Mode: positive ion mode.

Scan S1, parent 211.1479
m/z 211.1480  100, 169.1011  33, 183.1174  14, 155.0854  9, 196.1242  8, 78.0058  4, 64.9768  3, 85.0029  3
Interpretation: Ion formula C16H19+; adduct and structure open. Retention 295 s.
Peak formulas, by exact mass: 155.0854 C12H11+ | 169.1011 C13H13+ | 183.1174 C14H15+ | 196.1242 C15H16+• | 211.1480 C16H19+ (precursor)

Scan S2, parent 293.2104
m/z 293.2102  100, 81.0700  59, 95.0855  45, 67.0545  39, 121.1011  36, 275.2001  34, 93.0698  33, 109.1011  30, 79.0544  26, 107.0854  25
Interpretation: Ion formula C18H29O3+; adduct and structure open. Class: Fatty Acyls. Retention 296 s.
Peak formulas, by exact mass: 67.0545 C5H7+ | 79.0544 C6H7+ | 81.0700 C6H9+ | 93.0698 C7H9+ | 95.0855 C7H11+ | 107.0854 C8H11+ | 109.1011 C8H13+ | 121.1011 C9H13+ | 275.2001 C18H27O2+ | 293.2102 C18H29O3+ (precursor)

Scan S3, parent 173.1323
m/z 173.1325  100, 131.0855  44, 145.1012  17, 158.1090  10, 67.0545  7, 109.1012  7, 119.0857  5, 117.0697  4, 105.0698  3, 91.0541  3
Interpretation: Ion formula C13H17+; adduct and structure open. Retention 297 s.
Peak formulas, by exact mass: 67.0545 C5H7+ | 91.0541 C7H7+ | 105.0698 C8H9+ | 109.1012 C8H13+ | 117.0697 C9H9+ | 119.0857 C9H11+ | 131.0855 C10H11+ | 145.1012 C11H13+ | 158.1090 C12H14+• | 173.1325 C13H17+ (precursor)

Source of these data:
Species: Mus musculus
Instrument: Q Exactive
Study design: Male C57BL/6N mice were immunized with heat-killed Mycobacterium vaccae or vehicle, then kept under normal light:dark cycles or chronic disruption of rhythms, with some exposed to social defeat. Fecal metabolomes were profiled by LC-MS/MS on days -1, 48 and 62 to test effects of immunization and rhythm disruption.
Social defeat: SHC
Treatment: vehicle (borate-buffered saline)
Method: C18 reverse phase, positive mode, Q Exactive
Time: day 48
Latitude and longitude as deposited: 40.10 N, 107.25 W
Setting: chronic disruption of rhythms
Strain: C57BL/6N
Material: feces
Title: ONR Primary - Stool
Keywords: GNPS, stool, sleep, metabolomics
MassIVE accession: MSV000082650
